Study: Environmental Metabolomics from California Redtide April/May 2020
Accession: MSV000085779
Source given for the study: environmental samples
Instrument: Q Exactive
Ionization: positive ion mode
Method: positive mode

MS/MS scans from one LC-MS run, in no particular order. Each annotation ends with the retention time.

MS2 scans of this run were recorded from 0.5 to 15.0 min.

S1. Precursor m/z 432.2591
91.0547   288; 107.0859   1088 "C8H11+"; 111.0444   215;
119.0857   9999 "C9H11+"; 129.0547   363; 133.0649   214;
135.0805   3579 "C9H11O+"; 147.0651   239; 281.1382   272;
415.2122   218
Call: Ion formula probably C21H38NO8+. Another ion of the same compound would help confirm this. (p = 0.55). Retention time: 9.9 min.

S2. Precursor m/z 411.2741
95.0860   2164 "C7H11+"; 97.0653   2539 "C6H9O+"; 99.0445   1101 "C5H7O2+";
101.0601   832 "C5H9O2+"; 109.1015   1192 "C8H13+"; 121.1014   1584;
123.0807   9999; 137.0961   1656; 141.0909   820 "C8H13O2+";
181.1222   703 "C11H17O2+"
Call: Ion formula probably C23H39O6+. (p = 0.61). Retention time: 9.9 min.

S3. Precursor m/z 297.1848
95.0861   3792 "C7H11+"; 97.0653   2904 "C6H9O+"; 109.1015   4635 "C8H13+";
121.1013   4378; 123.0806   6195; 133.0648   5320 "C9H9O+";
171.1167   3236 "C13H15+"; 232.9280   3923; 251.1793   6555 "C19H23+ (loss of CH2O2)";
297.1848   9999 "C20H25O2+ (precursor)"
Call: Ion formula C20H25O2+; adduct and structure open. (p = 1.00). Retention time: 9.3 min.

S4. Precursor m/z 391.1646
123.0807   619; 149.0234   6708 "C8H5O3+"; 159.1169   242;
167.0340   536 "C8H7O4+"; 179.0681   318; 303.2291   304;
331.1874   282; 355.1879   9999 "C20H28NaO4+ (loss of HCl)"; 373.2351   283;
391.1671   2712 "C20H29ClNaO4+ (precursor)"
Call: Ion C20H29ClNaO4+, likely [M+Na]+ of C20H29ClO4; structure open. (p = 0.96). Retention time: 9.5 min.

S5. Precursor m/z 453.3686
81.0705   454 "C6H9+"; 87.0445   1421 "C4H7O2+"; 95.0860   602 "C7H11+";
97.0652   484 "C6H9O+"; 121.1014   581; 123.0807   2071;
209.2006   606; 210.1852   9999 "C13H24NO+"; 226.1797   605;
227.2117   2190 "C13H27N2O+"
Call: Ion formula probably C26H49N2O4+. (p = 0.87). Retention time: 9.4 min.

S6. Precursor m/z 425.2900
95.0860   1618 "C7H11+"; 97.0653   1637 "C6H9O+"; 107.0859   1529 "C8H11+";
109.1015   3513 "C8H13+"; 113.0602   1638 "C6H9O2+"; 121.1015   3071;
123.0807   9999; 123.1170   1174 "C9H15+"; 137.0962   2253;
149.1325   1242 "C11H17+"
Call: Ion formula C24H41O6+; adduct and structure open. (p = 0.99). Retention time: 10.0 min.

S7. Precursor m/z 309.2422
83.0861   5141 "C6H11+"; 95.0860   6479 "C7H11+"; 97.1016   7367 "C7H13+";
109.1015   9999 "C8H13+"; 111.0807   3703 "C7H11O+"; 121.1013   7153;
123.0806   8759; 123.1170   3615 "C9H15+"; 137.0961   8925;
155.1066   6205
Call: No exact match. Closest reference: FA 18:2 ([M+H]+ 281.2475), shifted by +27.9949 (+CO). Ion C19H33O3+, neutral C19H32O3. The formula is firmer than the structure. Retention time: 10.1 min.

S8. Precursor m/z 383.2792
95.0860   4506 "C7H11+"; 109.1015   9999 "C8H13+"; 121.1014   3471;
123.0807   3366; 123.1170   3029 "C9H15+"; 137.0962   6503;
155.1067   3625 "C9H15O2+"; 319.2628   3303; 329.2479   3278 "C22H33O2+ (loss of 3 H2O)";
347.2581   5102 "C22H35O3+ (loss of 2 H2O)"
Call: Ion C22H39O5+, likely [M+H]+ of C22H38O5; structure open. (p = 0.88). Retention time: 10.1 min.

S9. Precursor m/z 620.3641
97.1017   3254 "C7H13+"; 125.0963   4785 "C8H13O+"; 153.0908   1683 "C9H13O2+";
171.1013   1870 "C9H15O3+"; 189.1121   3657 "C9H17O4+"; 227.1277   9999 "C12H19O4+";
397.2223   4804 "C21H33O7+"; 415.2327   6049 "C21H35O8+"; 567.3165   2292 "C30H47O10+ (loss of 2 H2O + NH3)";
585.3278   1676 "C30H49O11+ (loss of H2O + NH3)"
Call: Ion formula probably C30H54NO12+. Retention time: 9.6 min.

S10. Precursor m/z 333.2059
117.0702   3010 "C9H9+"; 131.0857   2522 "C10H11+"; 145.1013   2439 "C11H13+";
159.1169   2541 "C12H15+"; 201.1639   5644 "C15H21+"; 269.1902   5551;
287.2004   2649; 297.1849   9521 "C20H25O2+ (loss of 2 H2O)"; 315.1957   3986 "C20H27O3+ (loss of H2O)";
333.2049   9999 "C20H29O4+ (precursor)"
Call: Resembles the [M+H-H2O]+ spectrum of FA 20:5;O (m/z 301.2162); the precursor differs by +O2. That gives C20H29O4+. Reads as two more oxygens. The formula is firmer than the structure. Retention time: 10.0 min.

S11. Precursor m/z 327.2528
83.0861   5703 "C6H11+"; 95.0860   5029 "C7H11+"; 97.1017   9999 "C7H13+";
109.1015   6215 "C8H13+"; 111.1171   4272 "C8H15+"; 121.1014   4111;
137.0961   4929; 155.1066   9325 "C9H15O2+"; 179.1430   3728 "C12H19O+";
263.2368   8446 "C18H31O+ (loss of CH2O2 + H2O)"
Call: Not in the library, but it fragments like FA 18:2 offset by +46.0055 = +CH2O2. So [M+H]+ of C19H34O4. The scaffold is a hypothesis. Retention time: 10.1 min.

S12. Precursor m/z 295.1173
90.9771   3225; 95.0860   3130 "C7H11+"; 97.0653   3076 "C6H9O+";
99.0445   3715 "C5H7O2+"; 107.0859   2302 "C8H11+"; 109.1015   4140 "C8H13+";
121.1014   3347; 123.0806   9999; 133.0649   8315 "C9H9O+";
137.0962   2336
Call: Ion formula C15H19O6+; adduct and structure open. (p = 0.98). Retention time: 9.7 min.

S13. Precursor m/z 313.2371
83.0861   2123 "C6H11+"; 95.0860   3752 "C7H11+"; 101.0601   3198 "C5H9O2+";
107.0859   2121 "C8H11+"; 109.1015   9999 "C8H13+"; 121.1014   4804;
123.0806   5454; 123.1170   3288 "C9H15+"; 139.1118   2019 "C9H15O+";
149.1325   3161 "C11H17+"
Call: Ion C18H33O4+, likely [M+H]+ of C18H32O4; structure open. (p = 0.73). Retention time: 9.5 min.

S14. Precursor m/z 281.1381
83.0498   1067 "C5H7O+"; 85.0290   1078 "C4H5O2+"; 107.0859   5302 "C8H11+";
111.0445   835 "C6H7O2+"; 119.0858   936 "C9H11+"; 123.0807   584;
129.0548   902 "C6H9O3+"; 135.0806   9999 "C9H11O+"; 143.0874   1428;
147.0653   792 "C6H11O4+"
Call: Ion formula C15H21O5+; adduct and structure open. (p = 0.99). Retention time: 9.7 min.
Ranked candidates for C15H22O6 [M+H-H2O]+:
9% Cc1ccc(C2OC(CO)C(O)C(C(O)CO)O2)cc1C
5% Cc1ccc(C2OCC(O)C(C(O)C(O)CO)O2)c(C)c1
86% none of these

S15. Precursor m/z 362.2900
86.0606   501 "C4H8NO+"; 88.0762   853 "C4H10NO+"; 97.0653   319 "C6H9O+";
99.0445   321 "C5H7O2+"; 104.0710   301 "C4H10NO2+"; 160.0967   538 "C7H14NO3+";
194.1022   437 "C7H16NO5+"; 242.2477   2976 "C15H32NO+"; 314.2686   1440;
362.2897   9999 "C19H40NO5+ (precursor)"
Call: Ion formula C19H40NO5+; adduct and structure open. (p = 0.99). Retention time: 9.4 min.

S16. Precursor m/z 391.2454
109.1015   473 "C8H13+"; 121.1015   456; 123.0806   1218;
149.0234   9999 "C8H5O3+"; 167.0339   878 "C8H7O4+"; 303.2294   1066 "C18H32NaO2+ (loss of C3H4O3)";
329.3240   1714; 333.2048   444 "C18H30NaO4+ (loss of C3H6O)"; 373.2342   819;
391.2461   9853 "C21H36NaO5+ (precursor)"
Call: Ion C21H36NaO5+, likely [M+Na]+ of C21H36O5; structure open. (p = 0.96). Retention time: 9.8 min.

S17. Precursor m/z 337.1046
95.0860   1783 "C7H11+"; 107.0859   1643 "C8H11+"; 109.1015   4008 "C8H13+";
121.1013   3266; 123.0806   9999; 123.1169   2059;
137.0961   1946; 149.1325   1628; 319.2253   1821;
337.1043   9223 "C18H18NaO5+ (precursor)"
Call: Ion C18H18NaO5+, likely [M+Na]+ of C18H18O5; structure open. (p = 0.92). Retention time: 9.9 min.

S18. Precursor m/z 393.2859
123.0806   887; 209.1286   237; 292.2014   222;
293.1859   366; 302.1861   710; 305.2449   386;
335.2195   293; 355.1880   1202; 375.2513   318;
376.2593   9999 "C21H34N3O3+ (loss of NH3)"
Call: Ion formula probably C21H37N4O3+. (p = 0.79). Retention time: 9.5 min.

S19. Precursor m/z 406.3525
95.0860   187 "C7H11+"; 97.0652   172 "C6H9O+"; 109.1014   208 "C8H13+";
118.0867   190 "C5H12NO2+"; 124.0212   224; 132.1020   1076 "C6H14NO2+";
210.1336   196 "C8H20NO5+"; 270.2797   347 "C17H36NO+"; 314.3054   3327 "C19H40NO2+ (loss of C3H8O3)";
406.3527   9999 "C22H48NO5+ (precursor)"
Call: Ion formula C22H48NO5+; adduct and structure open. (p = 0.99). Retention time: 9.7 min.
